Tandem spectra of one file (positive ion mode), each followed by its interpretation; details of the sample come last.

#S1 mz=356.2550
{[70.065,29] (C4H8N+);[72.081,3];[84.045,2];[86.097,51] (C5H12N+);[130.086,100] (C6H12NO2+);[163.039,3];[175.076,2];[176.079,2];[199.181,15] (C11H23N2O+);[227.176,4] (C12H23N2O2+)}
Interpretation: The ion is C18H34N3O4+. (p = 1.00). RT = 8.2 min

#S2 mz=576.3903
{[70.066,4] (C4H8N+);[84.081,22] (C5H10N+);[91.039,2];[112.076,53] (C6H10NO+);[124.112,5] (C8H14N+);[140.107,2] (C8H14NO+);[147.117,3] (C11H15+);[161.133,7] (C12H17+);[255.211,5] (C19H27+);[576.391,100] (C33H54NO7+ precursor)}
Interpretation: Tentative composition C33H54NO7+. (p = 0.76). RT = 8.3 min

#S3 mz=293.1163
{[78.037,18] (C2H8NS+);[102.037,38] (C4H8NS+);[103.039,31] (C4H7O3+);[126.055,29] (C6H8NO2+);[127.039,13] (C6H7O3+);[131.064,22] (C5H11N2S+);[132.048,15] (C5H10NOS+);[149.075,100] (C5H13N2OS+);[180.066,31] (C9H10NO3+);[293.116,79] (C11H21N2O5S+ precursor)}
Interpretation: The ion is C11H21N2O5S+. (p = 0.91). RT = 8.2 min

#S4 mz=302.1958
{[86.060,35] (C4H8NO+);[87.044,22] (C4H7O2+);[98.060,100] (C5H8NO+);[121.101,12] (C9H13+);[126.055,27] (C6H8NO2+);[149.096,22] (C10H13O+);[184.133,13] (C10H18NO2+);[224.165,12] (C13H22NO2+ (C2H6O3 lost));[252.160,84] (C14H22NO3+ (CH6O2 lost));[302.196,95] (C15H28NO5+ precursor)}
Interpretation: C15H28NO5+; most likely C15H27NO5 as [M+H]+. No structure assigned. Class: Carboxylic acids and derivatives. (p = 0.97). RT = 8.3 min

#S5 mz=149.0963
{[79.054,7] (C6H7+ (C4H6O lost));[91.054,25] (C7H7+ (C3H6O lost));[93.070,16] (C7H9+ (C3H4O lost));[105.034,8] (C7H5O+ (C3H8 lost));[105.070,19] (C8H9+ (C2H4O lost));[116.062,10] (C9H8+•);[121.065,15] (C8H9O+ (C2H4 lost));[121.101,32] (C9H13+ (CO lost));[131.086,22] (C10H11+ (H2O lost));[149.096,100] (C10H13O+ precursor)}
Interpretation: The ion is C10H13O+. (p = 1.00). RT = 8.2 min

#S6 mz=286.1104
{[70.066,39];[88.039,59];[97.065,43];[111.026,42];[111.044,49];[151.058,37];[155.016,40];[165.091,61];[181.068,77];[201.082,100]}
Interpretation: Unknown. RT = 8.3 min

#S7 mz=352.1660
{[84.045,4];[103.054,4] (C8H7+);[120.081,100] (C8H10N+ phenylalanine immonium);[144.081,3];[146.060,15] (C9H8NO+);[159.092,4] (C10H11N2+ tryptophan immonium);[175.087,4] (C10H11N2O+);[188.071,46] (C11H10NO2+);[205.097,25] (C11H13N2O2+);[352.167,8] (C20H22N3O3+ precursor)}
Interpretation: Neutral formula C20H21N3O3 ([M+H]+); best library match H-phe-trp-oh, SMILES NC(Cc1ccccc1)C(=O)NC(Cc1c[nH]c2ccccc12)C(=O)O. Class: Organic acids and derivatives > Carboxylic acids and derivatives. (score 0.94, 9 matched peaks). RT = 8.3 min

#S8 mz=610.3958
{[85.029,6] (C4H5O2+);[91.039,5] (C3H7O3+);[100.076,12] (C5H10NO+);[147.117,10] (C11H15+);[159.117,6] (C12H15+);[161.133,23] (C12H17+);[255.211,30] (C19H27+);[435.275,7] (C25H39O6+);[592.385,100] (C33H54NO8+ (H2O lost));[610.396,30] (C33H56NO9+ precursor)}
Interpretation: C33H56NO9+; most likely C33H55NO9 as [M+H]+. No structure assigned. Class: Steroids and steroid derivatives. (p = 0.99). RT = 8.3 min.
Candidates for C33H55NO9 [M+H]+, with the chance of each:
  0.14 CC1C2C(CC3C4CCC5CC(OC6OC(CO)C(O)C(O)C6O)CCC5(C)C4CCC32C)OC12NCC(CO)CC2O (in silico)
  0.86 other

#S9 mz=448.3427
{[70.066,5] (C4H8N+);[100.076,9] (C5H10NO+);[147.117,5] (C11H15+);[161.133,28] (C12H17+);[255.211,14] (C19H27+);[273.221,26] (C19H29O+);[299.055,6];[383.295,6] (C26H39O2+ (CH7NO2 lost));[430.332,100] (C27H44NO3+ (H2O lost));[448.343,37] (C27H46NO4+ precursor)}
Interpretation: The ion is C27H46NO4+. Class: Steroids and steroid derivatives. (p = 1.00). RT = 8.3 min

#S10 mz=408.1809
{[72.081,47] (C4H10N+);[86.097,100] (C5H12N+);[116.017,30] (C4H6NOS+);[120.081,94] (C8H10N+);[136.076,69] (C8H10NO+);[162.022,70] (C5H8NO3S+);[179.071,23] (C10H11O3+);[185.165,44] (C10H21N2O+);[196.097,41] (C10H14NO3+);[262.111,30] (C11H20NO4S+)}
Interpretation: C16H30N3O7S+; most likely C16H29N3O7S as [M+H]+. No structure assigned. Class: Carboxylic acids and derivatives. (p = 0.98). RT = 8.2 min.
Candidates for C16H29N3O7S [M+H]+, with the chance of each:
  0.21 CCCC(CCO)SCC(NC(=O)CCC(N)C(=O)O)C(=O)NCC(=O)O
  0.03 CCCCC(CO)SCC(NC(=O)CCC(N)C(=O)O)C(=O)NCC(=O)O (in silico)
  0.76 other

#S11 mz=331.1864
{[84.045,21] (C4H6NO+);[96.045,17] (C5H6NO+);[130.050,33] (C5H8NO3+);[135.081,26] (C9H11O+);[142.050,12] (C6H8NO3+);[190.123,73] (C12H16NO+);[218.118,18] (C13H16NO2+);[236.128,100] (C13H18NO3+ (C2H9NO3 lost));[254.139,72] (C13H20NO4+ (C2H7NO2 lost));[331.187,12] (C15H27N2O6+ precursor)}
Interpretation: The ion is C15H27N2O6+. Class: Carboxylic acids and derivatives. (p = 1.00). RT = 8.3 min

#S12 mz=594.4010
{[84.081,17] (C5H10N+);[85.029,7] (C4H5O2+);[91.039,6] (C3H7O3+);[112.076,8] (C6H10NO+);[147.117,9] (C11H15+);[161.133,22] (C12H17+);[255.211,36] (C19H27+);[435.275,12] (C25H39O6+);[576.391,100] (C33H54NO7+ (H2O lost));[594.402,19] (C33H56NO8+ precursor)}
Interpretation: C33H56NO8+; most likely C33H55NO8 as [M+H]+. No structure assigned. Class: Steroids and steroid derivatives. (p = 0.97). RT = 8.2 min.
Candidates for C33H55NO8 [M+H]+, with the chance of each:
  0.12 CC1CNC2(OC3CC4C5CCC6CC(OC7OC(CO)C(O)C(O)C7O)CCC6(C)C5CCC4(C)C3C2C)C(O)C1 (in silico)
  0.88 other

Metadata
Organism or sample type: Solanum lycopersicum
Acquired on: Q Exactive
Study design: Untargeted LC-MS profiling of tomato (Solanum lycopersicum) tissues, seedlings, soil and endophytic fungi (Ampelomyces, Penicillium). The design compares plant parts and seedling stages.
Material: Mesocarp
Method: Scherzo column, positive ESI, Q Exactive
Extract: methanol-water (1:1)
Dataset: Tomato Endophyte Positive Mode
